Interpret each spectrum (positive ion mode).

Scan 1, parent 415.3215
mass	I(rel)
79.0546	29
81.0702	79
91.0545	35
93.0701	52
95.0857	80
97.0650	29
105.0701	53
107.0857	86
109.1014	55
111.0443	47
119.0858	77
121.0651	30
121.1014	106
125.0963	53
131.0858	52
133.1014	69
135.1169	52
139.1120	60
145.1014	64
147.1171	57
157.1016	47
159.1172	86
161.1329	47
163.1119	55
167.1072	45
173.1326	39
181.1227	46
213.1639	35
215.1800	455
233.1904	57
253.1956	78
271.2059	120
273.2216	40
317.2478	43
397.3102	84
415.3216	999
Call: Ion formula C27H43O3+; adduct and structure open. Estimated probability 1.00. RT = 559 s.
Annotated peaks: 415.3216 C27H43O3+ (precursor); 397.3102 C27H41O2+ (loss of H2O); 317.2478 C21H33O2+ (loss of C6H10O); 273.2216 C19H29O+ (loss of C8H14O2); 271.2059 C19H27O+ (loss of C8H16O2); 253.1956 C19H25+ (loss of C8H18O3); 233.1904 C16H25O+ (loss of C11H18O2); 215.1800 C16H23+; 213.1639 C16H21+; 181.1227 C11H17O2+; 173.1326 C13H17+; 167.1072 C10H15O2+; 163.1119 C11H15O+; 161.1329 C12H17+; 159.1172 C12H15+; 157.1016 C12H13+; 147.1171 C11H15+; 145.1014 C11H13+; 139.1120 C9H15O+; 135.1169 C10H15+; 133.1014 C10H13+; 131.0858 C10H11+; 125.0963 C8H13O+; 121.1014 C9H13+; 121.0651 C8H9O+; 119.0858 C9H11+; 111.0443 C6H7O2+; 109.1014 C8H13+; 107.0857 C8H11+; 105.0701 C8H9+; 97.0650 C6H9O+; 95.0857 C7H11+; 93.0701 C7H9+; 91.0545 C7H7+; 81.0702 C6H9+; 79.0546 C6H7+

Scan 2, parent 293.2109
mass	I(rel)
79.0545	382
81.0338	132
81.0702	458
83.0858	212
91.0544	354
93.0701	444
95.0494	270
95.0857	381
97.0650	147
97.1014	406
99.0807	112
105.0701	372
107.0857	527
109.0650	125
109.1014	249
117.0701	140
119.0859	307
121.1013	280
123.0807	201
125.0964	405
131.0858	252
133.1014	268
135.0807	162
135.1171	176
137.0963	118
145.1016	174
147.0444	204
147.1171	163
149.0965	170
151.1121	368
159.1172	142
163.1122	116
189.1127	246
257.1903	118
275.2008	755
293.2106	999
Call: Ion formula C18H29O3+; adduct and structure open. Likely class: Fatty Acyls. Estimated probability 1.00. RT = 560 s.
Annotated peaks: 293.2106 C18H29O3+ (precursor); 275.2008 C18H27O2+ (loss of H2O); 257.1903 C18H25O+ (loss of 2 H2O); 163.1122 C11H15O+ (loss of C7H14O2); 159.1172 C12H15+ (loss of C6H14O3); 151.1121 C10H15O+ (loss of C8H14O2); 149.0965 C10H13O+ (loss of C8H16O2); 147.1171 C11H15+ (loss of C7H14O3); 147.0444 C9H7O2+ (loss of C9H22O); 145.1016 C11H13+ (loss of C7H16O3); 137.0963 C9H13O+ (loss of C9H16O2); 135.1171 C10H15+ (loss of C8H14O3); 135.0807 C9H11O+ (loss of C9H18O2); 133.1014 C10H13+ (loss of C8H16O3); 131.0858 C10H11+ (loss of C8H18O3); 125.0964 C8H13O+ (loss of C10H16O2); 123.0807 C8H11O+ (loss of C10H18O2); 121.1013 C9H13+ (loss of C9H16O3); 119.0859 C9H11+ (loss of C9H18O3); 117.0701 C9H9+ (loss of C9H20O3); 109.1014 C8H13+ (loss of C10H16O3); 109.0650 C7H9O+ (loss of C11H20O2); 107.0857 C8H11+ (loss of C10H18O3); 105.0701 C8H9+ (loss of C10H20O3); 99.0807 C6H11O+ (loss of C12H18O2); 97.1014 C7H13+ (loss of C11H16O3); 97.0650 C6H9O+ (loss of C12H20O2); 95.0857 C7H11+ (loss of C11H18O3); 95.0494 C6H7O+ (loss of C12H22O2); 93.0701 C7H9+; 91.0544 C7H7+; 83.0858 C6H11+; 81.0702 C6H9+; 81.0338 C5H5O+; 79.0545 C6H7+

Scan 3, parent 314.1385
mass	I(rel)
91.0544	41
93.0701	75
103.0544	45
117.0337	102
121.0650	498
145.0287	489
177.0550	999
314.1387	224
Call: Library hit: feruloyltyramine; C18H19NO4; [M+H]+; COc1cc(C=CC(=O)NCCc2ccc(O)cc2)ccc1O. RT = 561 s.
Annotated peaks: 314.1387 C18H20NO4+ (precursor); 177.0550 C10H9O3+ feruloyl acylium; 145.0287 C9H5O2+ (loss of C9H15NO2); 121.0650 C8H9O+ (*CCc1ccc(O)cc1); 117.0337 C8H5O+ (loss of C10H15NO3); 103.0544 C8H7+; 93.0701 C7H9+; 91.0544 C7H7+ benzyl/tropylium

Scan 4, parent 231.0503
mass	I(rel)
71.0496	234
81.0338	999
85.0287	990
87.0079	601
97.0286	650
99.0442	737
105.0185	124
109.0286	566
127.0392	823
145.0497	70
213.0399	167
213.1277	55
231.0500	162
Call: Ion formula C9H11O7+; adduct and structure open. Estimated probability 0.99. RT = 562 s.
Annotated peaks: 231.0500 C9H11O7+ (precursor); 213.0399 C9H9O6+ (loss of H2O); 145.0497 C6H9O4+ (loss of C3H2O3); 127.0392 C6H7O3+ (loss of C3H4O4); 109.0286 C6H5O2+ (loss of C3H6O5); 105.0185 C3H5O4+ (loss of C6H6O3); 99.0442 C5H7O2+ (loss of C4H4O5); 97.0286 C5H5O2+ (loss of C4H6O5); 87.0079 C3H3O3+ (loss of C6H8O4); 85.0287 C4H5O2+ (loss of C5H6O5); 81.0338 C5H5O+ (loss of C4H6O6); 71.0496 C4H7O+ (loss of C5H4O6)

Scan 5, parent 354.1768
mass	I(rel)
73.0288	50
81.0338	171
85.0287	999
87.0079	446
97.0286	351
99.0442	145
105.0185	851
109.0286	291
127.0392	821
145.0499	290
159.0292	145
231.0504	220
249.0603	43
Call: C14H28NO9+; most likely C14H24O9 as [M+NH4]+. No structure assigned. Likely class: Fatty Acyls. Estimated probability 1.00. RT = 562 s.
Annotated peaks: 159.0292 C6H7O5+ (loss of C8H21NO4); 145.0499 C6H9O4+; 127.0392 C6H7O3+; 109.0286 C6H5O2+; 105.0185 C3H5O4+; 99.0442 C5H7O2+; 97.0286 C5H5O2+; 87.0079 C3H3O3+; 85.0287 C4H5O2+; 81.0338 C5H5O+; 73.0288 C3H5O2+
Chance of each structure for C14H24O9 [M+NH4]+: CC(C)CCOC1OC(COC(=O)CC(=O)O)C(O)C(O)C1O (in silico): 0.07; CCCCCOC1OC(COC(=O)CC(=O)O)C(O)C(O)C1O (in silico): 0.05; something else: 0.88

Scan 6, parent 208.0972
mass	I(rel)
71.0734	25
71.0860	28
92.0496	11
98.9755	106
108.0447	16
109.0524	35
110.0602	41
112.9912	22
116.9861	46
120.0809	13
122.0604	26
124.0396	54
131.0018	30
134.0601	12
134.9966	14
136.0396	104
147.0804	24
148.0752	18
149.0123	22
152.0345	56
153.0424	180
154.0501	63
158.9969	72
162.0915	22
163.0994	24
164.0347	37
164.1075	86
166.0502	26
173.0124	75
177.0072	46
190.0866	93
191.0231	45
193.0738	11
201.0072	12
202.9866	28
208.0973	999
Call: Ion formula C11H14NO3+; adduct and structure open. Estimated probability 1.00. RT = 562 s.
Annotated peaks: 208.0973 C11H14NO3+ (precursor); 190.0866 C11H12NO2+ (loss of H2O); 166.0502 C8H8NO3+ (loss of C3H6); 164.1075 C10H14NO+ (loss of CO2); 164.0347 C8H6NO3+ (loss of C3H8); 163.0994 C10H13NO+•; 162.0915 C10H12NO+ (loss of CH2O2); 154.0501 C7H8NO3+ (loss of C4H6); 153.0424 C7H7NO3+•; 152.0345 C7H6NO3+ (loss of C4H8); 148.0752 C9H10NO+ (loss of C2H4O2); 147.0804 C10H11O+ (loss of CH3NO2); 136.0396 C7H6NO2+ (loss of C4H8O); 134.0601 C8H8NO+ (loss of C3H6O2); 124.0396 C6H6NO2+ (loss of C5H8O); 122.0604 C7H8NO+ (loss of C4H6O2); 120.0809 C8H10N+ (loss of C3H4O3); 110.0602 C6H8NO+ (loss of C5H6O2); 109.0524 C6H7NO+•; 108.0447 C6H6NO+ (loss of C5H8O2); 92.0496 C6H6N+ (loss of C5H8O3); 71.0860 C5H11+ (loss of C6H3NO3)
Chance of each structure for C11H13NO3 [M+H]+: 2,2-dimethyl-3,4-dihydro-1,4-benzoxazine-7-carboxylic acid, CC1(C)CNc2ccc(C(=O)O)cc2O1: 0.13; something else: 0.87

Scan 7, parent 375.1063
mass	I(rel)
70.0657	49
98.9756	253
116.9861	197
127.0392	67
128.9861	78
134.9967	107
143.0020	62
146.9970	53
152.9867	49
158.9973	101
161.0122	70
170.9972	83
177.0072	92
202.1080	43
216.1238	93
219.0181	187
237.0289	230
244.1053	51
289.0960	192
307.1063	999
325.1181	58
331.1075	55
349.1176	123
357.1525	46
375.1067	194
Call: Unknown. RT = 563 s

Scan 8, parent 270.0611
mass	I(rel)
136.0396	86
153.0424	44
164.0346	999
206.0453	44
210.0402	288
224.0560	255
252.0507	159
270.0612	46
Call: C11H12NO7+; most likely C11H11NO7 as [M+H]+. No structure assigned. Likely class: Carboxylic acids and derivatives. Estimated probability 1.00. RT = 563 s.
Annotated peaks: 270.0612 C11H12NO7+ (precursor); 252.0507 C11H10NO6+ (loss of H2O); 224.0560 C10H10NO5+ (loss of CH2O2); 210.0402 C9H8NO5+ (loss of C2H4O2); 206.0453 C10H8NO4+ (loss of CH2O2 + H2O); 164.0346 C8H6NO3+ (loss of C3H6O4); 136.0396 C7H6NO2+ (loss of C4H6O5)
Chance of each structure for C11H11NO7 [M+H]+: O=C(O)CC(Nc1cc(C(=O)O)ccc1O)C(=O)O: 0.49; something else: 0.51

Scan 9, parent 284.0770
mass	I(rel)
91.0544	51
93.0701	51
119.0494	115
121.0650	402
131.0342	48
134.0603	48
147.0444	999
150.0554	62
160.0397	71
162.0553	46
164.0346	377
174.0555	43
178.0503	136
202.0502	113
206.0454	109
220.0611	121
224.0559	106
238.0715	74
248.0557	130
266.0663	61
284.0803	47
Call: C12H14NO7+; most likely C12H13NO7 as [M+H]+. No structure assigned. Estimated probability 0.83. RT = 563 s.
Annotated peaks: 266.0663 C12H12NO6+ (loss of H2O); 248.0557 C12H10NO5+ (loss of 2 H2O); 238.0715 C11H12NO5+ (loss of CH2O2); 224.0559 C10H10NO5+ (loss of C2H4O2); 220.0611 C11H10NO4+ (loss of CH2O2 + H2O); 206.0454 C10H8NO4+ (loss of C2H6O3); 202.0502 C11H8NO3+ (loss of CH6O4); 178.0503 C9H8NO3+ (loss of C3H6O4); 174.0555 C10H8NO2+ (loss of C2H6O5); 164.0346 C8H6NO3+ (loss of C4H8O4); 162.0553 C9H8NO2+ (loss of C3H6O5); 160.0397 C9H6NO2+ (loss of C3H8O5); 150.0554 C8H8NO2+ (loss of C4H6O5); 147.0444 C9H7O2+ (loss of C3H7NO5); 134.0603 C8H8NO+ (loss of C4H6O6); 131.0342 C5H7O4+ (loss of C7H7NO3); 121.0650 C8H9O+ (loss of C4H5NO6); 119.0494 C8H7O+ (loss of C4H7NO6); 93.0701 C7H9+ (loss of C5H5NO7); 91.0544 C7H7+ (loss of C5H7NO7)

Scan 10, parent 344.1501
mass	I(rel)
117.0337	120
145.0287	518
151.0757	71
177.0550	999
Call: [M+H]+, C19H21NO5, COc1cc(C=CC(O)=NCCc2ccc(O)c(OC)c2)ccc1O, n-feruloyl-3-methoxytyramine [level 2]. RT = 564 s.
Annotated peaks: 177.0550 C10H9O3+ (loss of C9H13NO2); 151.0757 C9H11O2+ (loss of C10H11NO3); 145.0287 C9H5O2+ (loss of C10H17NO3); 117.0337 C8H5O+

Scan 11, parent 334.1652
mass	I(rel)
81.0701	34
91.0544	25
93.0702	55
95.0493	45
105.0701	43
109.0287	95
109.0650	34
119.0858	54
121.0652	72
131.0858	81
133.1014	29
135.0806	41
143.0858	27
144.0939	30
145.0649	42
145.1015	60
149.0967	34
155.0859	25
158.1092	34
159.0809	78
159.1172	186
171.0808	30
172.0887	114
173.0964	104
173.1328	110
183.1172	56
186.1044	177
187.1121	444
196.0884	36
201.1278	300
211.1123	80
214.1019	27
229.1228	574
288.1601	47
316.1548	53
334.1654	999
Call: Ion formula C18H24NO5+; adduct and structure open. Likely class: Prenol lipids. Estimated probability 1.00. RT = 565 s.
Annotated peaks: 334.1654 C18H24NO5+ (precursor); 316.1548 C18H22NO4+ (loss of H2O); 288.1601 C17H22NO3+ (loss of CH2O2); 229.1228 C15H17O2+ (loss of C3H7NO3); 211.1123 C15H15O+ (loss of C3H9NO4); 201.1278 C14H17O+ (loss of C4H7NO4); 187.1121 C13H15O+ (loss of C5H9NO4); 186.1044 C13H14O+•; 183.1172 C14H15+ (loss of C4H9NO5); 173.1328 C13H17+ (loss of C5H7NO5); 173.0964 C12H13O+ (loss of C6H11NO4); 172.0887 C12H12O+•; 171.0808 C12H11O+ (loss of C6H13NO4); 159.1172 C12H15+ (loss of C6H9NO5); 159.0809 C11H11O+ (loss of C7H13NO4); 155.0859 C12H11+ (loss of C6H13NO5); 149.0967 C10H13O+ (loss of C8H11NO4); 145.1015 C11H13+ (loss of C7H11NO5); 145.0649 C10H9O+ (loss of C8H15NO4); 143.0858 C11H11+ (loss of C7H13NO5); 135.0806 C9H11O+ (loss of C9H13NO4); 133.1014 C10H13+; 131.0858 C10H11+; 121.0652 C8H9O+; 119.0858 C9H11+; 109.0650 C7H9O+; 109.0287 C6H5O2+; 105.0701 C8H9+; 95.0493 C6H7O+; 93.0702 C7H9+; 91.0544 C7H7+; 81.0701 C6H9+

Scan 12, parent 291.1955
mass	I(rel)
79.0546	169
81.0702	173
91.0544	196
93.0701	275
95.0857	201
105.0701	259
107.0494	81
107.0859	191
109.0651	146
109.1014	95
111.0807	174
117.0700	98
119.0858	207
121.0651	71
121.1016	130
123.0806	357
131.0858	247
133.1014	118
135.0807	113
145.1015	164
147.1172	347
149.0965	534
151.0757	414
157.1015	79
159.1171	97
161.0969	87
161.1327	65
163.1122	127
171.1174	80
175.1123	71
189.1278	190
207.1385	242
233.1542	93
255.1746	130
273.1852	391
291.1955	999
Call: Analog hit: FA 18:4+1O | CCC=CCC1C(=O)C=CC1CCCCCCCC(=O)O | [M+H-H2O]+ | delta +15.9949 | +O. Ion formula C18H27O3+. Suggests an extra oxygen (hydroxylated or oxidized form). The scaffold is a hypothesis. RT = 565 s.
Annotated peaks: 291.1955 C18H27O3+ (precursor); 273.1852 C18H25O2+ (loss of H2O); 255.1746 C18H23O+ (loss of 2 H2O); 207.1385 C13H19O2+ (loss of C5H8O); 189.1278 C13H17O+ (loss of C5H10O2); 175.1123 C12H15O+ (loss of C6H12O2); 171.1174 C13H15+ (loss of C5H12O3); 163.1122 C11H15O+ (loss of C7H12O2); 161.1327 C12H17+ (loss of C6H10O3); 161.0969 C11H13O+ (loss of C7H14O2); 159.1171 C12H15+ (loss of C6H12O3); 157.1015 C12H13+ (loss of C6H14O3); 151.0757 C9H11O2+ (loss of C9H16O); 149.0965 C10H13O+ (loss of C8H14O2); 147.1172 C11H15+ (loss of C7H12O3); 145.1015 C11H13+ (loss of C7H14O3); 135.0807 C9H11O+ (loss of C9H16O2); 133.1014 C10H13+ (loss of C8H14O3); 131.0858 C10H11+ (loss of C8H16O3); 123.0806 C8H11O+ (loss of C10H16O2); 121.1016 C9H13+ (loss of C9H14O3); 121.0651 C8H9O+ (loss of C10H18O2); 119.0858 C9H11+ (loss of C9H16O3); 117.0700 C9H9+ (loss of C9H18O3); 111.0807 C7H11O+ (loss of C11H16O2); 109.1014 C8H13+ (loss of C10H14O3); 109.0651 C7H9O+ (loss of C11H18O2); 107.0859 C8H11+ (loss of C10H16O3); 107.0494 C7H7O+ (loss of C11H20O2); 105.0701 C8H9+ (loss of C10H18O3); 95.0857 C7H11+ (loss of C11H16O3); 93.0701 C7H9+ (loss of C11H18O3); 91.0544 C7H7+; 81.0702 C6H9+; 79.0546 C6H7+

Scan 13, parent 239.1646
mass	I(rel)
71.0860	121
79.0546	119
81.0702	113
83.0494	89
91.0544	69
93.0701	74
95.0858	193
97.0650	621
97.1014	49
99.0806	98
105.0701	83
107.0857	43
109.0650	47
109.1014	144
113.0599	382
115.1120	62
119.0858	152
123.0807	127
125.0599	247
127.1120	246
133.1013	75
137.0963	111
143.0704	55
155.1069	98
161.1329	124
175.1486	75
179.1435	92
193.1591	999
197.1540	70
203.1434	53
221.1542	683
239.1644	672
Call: Ion formula C14H23O3+; adduct and structure open. Estimated probability 1.00. RT = 566 s.
Annotated peaks: 239.1644 C14H23O3+ (precursor); 221.1542 C14H21O2+ (loss of H2O); 203.1434 C14H19O+ (loss of 2 H2O); 197.1540 C12H21O2+ (loss of C2H2O); 193.1591 C13H21O+ (loss of CH2O2); 179.1435 C12H19O+ (loss of C2H4O2); 175.1486 C13H19+ (loss of CH2O2 + H2O); 161.1329 C12H17+ (loss of C2H6O3); 155.1069 C9H15O2+ (loss of C5H8O); 143.0704 C7H11O3+ (loss of C7H12); 137.0963 C9H13O+ (loss of C5H10O2); 133.1013 C10H13+ (loss of C4H10O3); 127.1120 C8H15O+ (loss of C6H8O2); 125.0599 C7H9O2+ (loss of C7H14O); 123.0807 C8H11O+ (loss of C6H12O2); 119.0858 C9H11+ (loss of C5H12O3); 115.1120 C7H15O+ (loss of C7H8O2); 113.0599 C6H9O2+ (loss of C8H14O); 109.1014 C8H13+ (loss of C6H10O3); 109.0650 C7H9O+ (loss of C7H14O2); 107.0857 C8H11+ (loss of C6H12O3); 105.0701 C8H9+ (loss of C6H14O3); 99.0806 C6H11O+ (loss of C8H12O2); 97.1014 C7H13+ (loss of C7H10O3); 97.0650 C6H9O+ (loss of C8H14O2); 95.0858 C7H11+ (loss of C7H12O3); 93.0701 C7H9+ (loss of C7H14O3); 91.0544 C7H7+ (loss of C7H16O3); 83.0494 C5H7O+ (loss of C9H16O2); 81.0702 C6H9+ (loss of C8H14O3); 79.0546 C6H7+ (loss of C8H16O3); 71.0860 C5H11+ (loss of C9H12O3)

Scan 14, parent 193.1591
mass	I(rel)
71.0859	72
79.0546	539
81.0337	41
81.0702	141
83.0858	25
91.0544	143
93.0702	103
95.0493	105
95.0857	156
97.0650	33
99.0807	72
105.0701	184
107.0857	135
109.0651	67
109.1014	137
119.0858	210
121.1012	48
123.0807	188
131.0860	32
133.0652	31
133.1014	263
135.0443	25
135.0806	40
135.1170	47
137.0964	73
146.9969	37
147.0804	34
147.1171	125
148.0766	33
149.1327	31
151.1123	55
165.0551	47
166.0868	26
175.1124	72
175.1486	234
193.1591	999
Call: Ion formula C13H21O+; adduct and structure open. Estimated probability 1.00. May be an in-source fragment of scan 13. RT = 566 s.
Annotated peaks: 193.1591 C13H21O+ (precursor); 175.1486 C13H19+ (loss of H2O); 151.1123 C10H15O+ (loss of C3H6); 149.1327 C11H17+ (loss of C2H4O); 147.1171 C11H15+ (loss of C2H6O); 137.0964 C9H13O+ (loss of C4H8); 135.1170 C10H15+ (loss of C3H6O); 135.0806 C9H11O+ (loss of C4H10); 133.1014 C10H13+ (loss of C3H8O); 131.0860 C10H11+ (loss of C3H10O); 123.0807 C8H11O+ (loss of C5H10); 121.1012 C9H13+ (loss of C4H8O); 119.0858 C9H11+ (loss of C4H10O); 109.1014 C8H13+ (loss of C5H8O); 109.0651 C7H9O+ (loss of C6H12); 107.0857 C8H11+ (loss of C5H10O); 105.0701 C8H9+ (loss of C5H12O); 99.0807 C6H11O+ (loss of C7H10); 97.0650 C6H9O+ (loss of C7H12); 95.0857 C7H11+ (loss of C6H10O); 95.0493 C6H7O+ (loss of C7H14); 93.0702 C7H9+ (loss of C6H12O); 91.0544 C7H7+ (loss of C6H14O); 83.0858 C6H11+ (loss of C7H10O); 81.0702 C6H9+ (loss of C7H12O); 81.0337 C5H5O+ (loss of C8H16); 79.0546 C6H7+ (loss of C7H14O); 71.0859 C5H11+ (loss of C8H10O)

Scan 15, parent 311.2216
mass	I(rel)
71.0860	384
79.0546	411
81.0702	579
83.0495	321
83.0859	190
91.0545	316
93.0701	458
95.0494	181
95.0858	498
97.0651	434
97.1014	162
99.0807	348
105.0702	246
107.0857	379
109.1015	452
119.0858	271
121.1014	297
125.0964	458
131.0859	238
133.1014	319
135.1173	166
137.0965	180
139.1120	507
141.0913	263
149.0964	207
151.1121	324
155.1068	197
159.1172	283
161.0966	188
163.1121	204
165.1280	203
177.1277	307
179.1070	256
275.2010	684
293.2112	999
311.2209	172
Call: Ion formula C18H31O4+; adduct and structure open. Estimated probability 1.00. RT = 568 s.
Annotated peaks: 311.2209 C18H31O4+ (precursor); 293.2112 C18H29O3+ (loss of H2O); 275.2010 C18H27O2+ (loss of 2 H2O); 179.1070 C11H15O2+ (loss of C7H16O2); 177.1277 C12H17O+ (loss of C6H14O3); 165.1280 C11H17O+ (loss of C7H14O3); 163.1121 C11H15O+ (loss of C7H16O3); 161.0966 C11H13O+ (loss of C7H18O3); 159.1172 C12H15+ (loss of C6H16O4); 155.1068 C9H15O2+ (loss of C9H16O2); 151.1121 C10H15O+ (loss of C8H16O3); 149.0964 C10H13O+ (loss of C8H18O3); 141.0913 C8H13O2+ (loss of C10H18O2); 139.1120 C9H15O+ (loss of C9H16O3); 137.0965 C9H13O+ (loss of C9H18O3); 135.1173 C10H15+ (loss of C8H16O4); 133.1014 C10H13+ (loss of C8H18O4); 131.0859 C10H11+ (loss of C8H20O4); 125.0964 C8H13O+ (loss of C10H18O3); 121.1014 C9H13+ (loss of C9H18O4); 119.0858 C9H11+ (loss of C9H20O4); 109.1015 C8H13+; 107.0857 C8H11+; 105.0702 C8H9+; 99.0807 C6H11O+; 97.1014 C7H13+; 97.0651 C6H9O+; 95.0858 C7H11+; 95.0494 C6H7O+; 93.0701 C7H9+; 91.0545 C7H7+; 83.0859 C6H11+; 83.0495 C5H7O+; 81.0702 C6H9+; 79.0546 C6H7+; 71.0860 C5H11+

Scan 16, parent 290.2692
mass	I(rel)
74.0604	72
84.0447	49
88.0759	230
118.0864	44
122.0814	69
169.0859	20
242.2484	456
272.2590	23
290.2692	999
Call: Ion formula probably C16H36NO3+. Estimated probability 0.50. RT = 569 s.
Annotated peaks: 290.2692 C16H36NO3+ (precursor); 272.2590 C16H34NO2+ (loss of H2O); 242.2484 C15H32NO+ (loss of CH4O2); 122.0814 C4H12NO3+ (loss of C12H24); 118.0864 C5H12NO2+ (loss of C11H24O); 88.0759 C4H10NO+; 84.0447 C4H6NO+; 74.0604 C3H8NO+

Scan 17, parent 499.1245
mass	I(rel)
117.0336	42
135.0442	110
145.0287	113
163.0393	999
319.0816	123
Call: Isochlorogenic acid A, C25H24O12, [M+H-H2O]+, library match (level 2). SMILES O=C(C=Cc1ccc(O)c(O)c1)OC1CC(O)(C(=O)O)CC(OC(=O)C=Cc2ccc(O)c(O)c2)C1O Could also be Cynarin (O=C(C=Cc1ccc(O)c(O)c1)OC1CC(OC(=O)C=Cc2ccc(O)c(O)c2)(C(=O)O)CC(O)C1O). Class: Organic oxygen compounds > Organooxygen compounds. RT = 571 s.
Annotated peaks: 319.0816 C16H15O7+ (loss of C9H8O4); 163.0393 C9H7O3+; 145.0287 C9H5O2+; 135.0442 C8H7O2+; 117.0336 C8H5O+

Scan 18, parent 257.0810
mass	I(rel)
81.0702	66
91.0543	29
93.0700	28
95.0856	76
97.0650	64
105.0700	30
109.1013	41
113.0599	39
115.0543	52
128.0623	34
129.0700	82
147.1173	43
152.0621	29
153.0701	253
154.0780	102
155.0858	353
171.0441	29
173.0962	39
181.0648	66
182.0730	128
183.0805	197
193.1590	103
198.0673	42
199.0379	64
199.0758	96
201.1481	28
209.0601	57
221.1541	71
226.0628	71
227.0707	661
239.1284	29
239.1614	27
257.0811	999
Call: Ion formula C15H13O4+; adduct and structure open. Estimated probability 0.99. RT = 572 s.
Annotated peaks: 257.0811 C15H13O4+ (precursor); 227.0707 C14H11O3+ (loss of CH2O); 226.0628 C14H10O3+•; 209.0601 C14H9O2+ (loss of CH4O2); 199.0758 C13H11O2+ (loss of C2H2O2); 183.0805 C13H11O+ (loss of C2H2O3); 182.0730 C13H10O+•; 181.0648 C13H9O+ (loss of C2H4O3); 173.0962 C12H13O+ (loss of C3O3); 171.0441 C11H7O2+ (loss of C4H6O2); 155.0858 C12H11+ (loss of C3H2O4); 154.0780 C12H10+•; 153.0701 C12H9+ (loss of C3H4O4); 129.0700 C10H9+ (loss of C5H4O4); 115.0543 C9H7+ (loss of C6H6O4); 105.0700 C8H9+ (loss of C7H4O4); 93.0700 C7H9+ (loss of C8H4O4); 91.0543 C7H7+ (loss of C8H6O4)

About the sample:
Organism or sample type: Solanum lycopersicum
Acquired on: Q Exactive
Study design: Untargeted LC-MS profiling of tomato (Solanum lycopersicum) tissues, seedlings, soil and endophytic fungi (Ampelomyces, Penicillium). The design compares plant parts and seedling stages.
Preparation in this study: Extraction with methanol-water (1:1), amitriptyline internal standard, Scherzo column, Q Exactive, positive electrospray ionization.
Material: Locular Tissue
Extract: methanol-water (1:1)
Method: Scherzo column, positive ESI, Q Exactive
Dataset: Tomato Endophyte Positive Mode
Repository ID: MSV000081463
